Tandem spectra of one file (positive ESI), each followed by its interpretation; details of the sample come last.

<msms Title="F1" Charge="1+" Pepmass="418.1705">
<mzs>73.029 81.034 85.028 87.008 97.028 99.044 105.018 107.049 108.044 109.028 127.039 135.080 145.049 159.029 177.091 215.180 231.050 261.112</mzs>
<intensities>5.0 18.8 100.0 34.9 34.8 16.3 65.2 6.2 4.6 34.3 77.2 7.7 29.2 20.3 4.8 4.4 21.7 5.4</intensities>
<ann>"C3H5O2+" "C5H5O+" "C4H5O2+" "C3H3O3+" "C5H5O2+" "C5H7O2+" "C3H5O4+" "" "C6H6NO+" "C6H5O2+" "C6H7O3+" "C9H11O+" "C6H9O4+" "C6H7O5+" "C11H13O2+" "" "C9H11O7+" ""</ann>
</msms>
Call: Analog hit: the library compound | Cc1cc(OC2OC(COC(=O)CC(=O)O)C(O)C(O)C2O)c(C(C)C)cc1O | [M+NH4]+ | delta -14.0157 | -CH2. Ion C18H28NO10+, neutral C18H24O10. Most simply one CH2 fewer (demethylated form or lower homolog), position undetermined. The formula is firmer than the structure. Observed at 581 s.

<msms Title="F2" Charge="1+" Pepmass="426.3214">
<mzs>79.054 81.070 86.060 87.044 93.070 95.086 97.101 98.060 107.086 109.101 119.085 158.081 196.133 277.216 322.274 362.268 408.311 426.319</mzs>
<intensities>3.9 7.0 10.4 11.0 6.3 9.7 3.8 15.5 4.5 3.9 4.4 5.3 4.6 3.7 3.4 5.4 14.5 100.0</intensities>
<ann>"C6H7+" "C6H9+" "C4H8NO+" "C4H7O2+" "C7H9+" "C7H11+" "C7H13+" "C5H8NO+" "C8H11+" "C8H13+" "C9H11+" "C7H12NO3+" "C11H18NO2+" "C18H29O2+" "C20H36NO2+" "C22H36NO3+" "C24H42NO4+" "C24H44NO5+ (precursor)"</ann>
</msms>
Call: Ion formula C24H44NO5+; adduct and structure open. Observed at 578 s.

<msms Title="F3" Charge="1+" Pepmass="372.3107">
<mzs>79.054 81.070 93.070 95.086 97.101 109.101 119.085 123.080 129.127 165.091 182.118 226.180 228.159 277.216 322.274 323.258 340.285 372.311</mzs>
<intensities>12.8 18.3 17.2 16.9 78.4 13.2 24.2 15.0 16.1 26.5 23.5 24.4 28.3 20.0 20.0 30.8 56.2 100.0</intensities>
<ann>"C6H7+" "C6H9+" "C7H9+" "C7H11+" "C7H13+" "C8H13+" "C9H11+" "C8H11O+" "C8H17O+" "C10H13O2+" "C10H16NO2+" "C13H24NO2+" "C12H22NO3+" "C18H29O2+" "C20H36NO2+" "C20H35O3+" "C20H38NO3+" "C21H42NO4+ (precursor)"</ann>
</msms>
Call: Ion formula C21H42NO4+; adduct and structure open. Observed at 581 s.

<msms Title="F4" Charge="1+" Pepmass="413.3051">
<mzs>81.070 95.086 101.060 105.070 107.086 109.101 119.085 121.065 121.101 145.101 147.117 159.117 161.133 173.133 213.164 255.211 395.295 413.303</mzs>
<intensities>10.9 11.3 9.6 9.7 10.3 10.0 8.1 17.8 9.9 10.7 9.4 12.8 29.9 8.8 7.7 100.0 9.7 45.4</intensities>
<ann>"C6H9+" "C7H11+" "" "C8H9+" "C8H11+" "C8H13+" "C9H11+" "C8H9O+" "C9H13+" "C11H13+" "C11H15+" "C12H15+" "C12H17+" "C13H17+" "" "C19H27+" "C27H39O2+" "C27H41O3+ (precursor)"</ann>
</msms>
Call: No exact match. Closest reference: Tigogenin, CC1CCC2(OC1)OC1CC3C4CCC5CC(O)CCC5(C)C4CCC3(C)C1C2C ([M+H-H2O]+ 399.3258), shifted by +13.9793 (+O -H2). Ion formula C27H41O3+. The link is tentative. Observed at 578 s.

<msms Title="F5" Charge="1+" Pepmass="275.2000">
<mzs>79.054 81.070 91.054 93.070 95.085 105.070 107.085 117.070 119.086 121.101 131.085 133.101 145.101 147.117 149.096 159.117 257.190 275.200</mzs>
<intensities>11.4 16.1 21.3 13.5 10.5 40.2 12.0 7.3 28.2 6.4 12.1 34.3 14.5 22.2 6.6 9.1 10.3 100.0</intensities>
<ann>"C6H7+" "C6H9+" "C7H7+" "C7H9+" "C7H11+" "C8H9+" "C8H11+" "C9H9+" "C9H11+" "C9H13+" "C10H11+" "C10H13+" "C11H13+" "C11H15+" "C10H13O+" "C12H15+" "C18H25O+" "C18H27O2+ (precursor)"</ann>
</msms>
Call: Ion formula C18H27O2+; adduct and structure open. Likely class: Fatty Acyls. Observed at 580 s.

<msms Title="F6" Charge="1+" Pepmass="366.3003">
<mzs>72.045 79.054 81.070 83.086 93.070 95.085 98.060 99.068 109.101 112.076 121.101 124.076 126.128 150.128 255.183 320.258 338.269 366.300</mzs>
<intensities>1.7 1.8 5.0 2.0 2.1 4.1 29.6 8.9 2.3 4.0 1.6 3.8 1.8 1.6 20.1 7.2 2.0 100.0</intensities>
<ann>"C3H6NO+" "C6H7+" "C6H9+" "C6H11+" "C7H9+" "C7H11+" "C5H8NO+" "" "C8H13+" "C6H10NO+" "C9H13+" "C7H10NO+" "C8H16N+" "C10H16N+" "" "C20H34NO2+" "C20H36NO3+" "C22H40NO3+ (precursor)"</ann>
</msms>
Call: Ion formula C22H40NO3+; adduct and structure open. Observed at 574 s.

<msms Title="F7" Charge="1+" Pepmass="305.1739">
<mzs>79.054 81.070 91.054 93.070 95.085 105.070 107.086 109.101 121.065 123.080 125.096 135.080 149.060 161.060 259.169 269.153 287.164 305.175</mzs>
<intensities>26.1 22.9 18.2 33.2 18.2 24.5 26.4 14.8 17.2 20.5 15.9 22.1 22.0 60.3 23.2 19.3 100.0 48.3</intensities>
<ann>"C6H7+" "C6H9+" "C7H7+" "C7H9+" "C7H11+" "C8H9+" "C8H11+" "C8H13+" "C8H9O+" "C8H11O+" "C8H13O+" "C9H11O+" "C9H9O2+" "C10H9O2+" "C17H23O2+" "C18H21O2+" "C18H23O3+" "C18H25O4+ (precursor)"</ann>
</msms>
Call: Ion formula C18H25O4+; adduct and structure open. Observed at 580 s.

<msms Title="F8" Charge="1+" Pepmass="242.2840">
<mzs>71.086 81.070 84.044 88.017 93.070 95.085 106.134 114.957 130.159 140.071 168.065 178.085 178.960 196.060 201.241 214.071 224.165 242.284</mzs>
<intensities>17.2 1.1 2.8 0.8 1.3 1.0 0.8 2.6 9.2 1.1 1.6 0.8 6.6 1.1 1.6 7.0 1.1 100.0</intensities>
<ann>"C5H11+" "" "" "" "" "" "" "" "C8H20N+" "" "" "" "" "" "" "" "" "C16H36N+ (precursor)"</ann>
</msms>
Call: Ion formula C16H36N+; adduct and structure open. Likely class: Organonitrogen compounds. Observed at 579 s.

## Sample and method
Source: Solanum lycopersicum
Mass spectrometer: Q Exactive
Preparation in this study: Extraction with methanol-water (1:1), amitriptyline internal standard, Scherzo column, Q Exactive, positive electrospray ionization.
Time: 48h
Method: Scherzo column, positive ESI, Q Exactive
Material: Seedling
Extract: methanol-water (1:1)
Study: Tomato Endophyte Positive Mode
Accession: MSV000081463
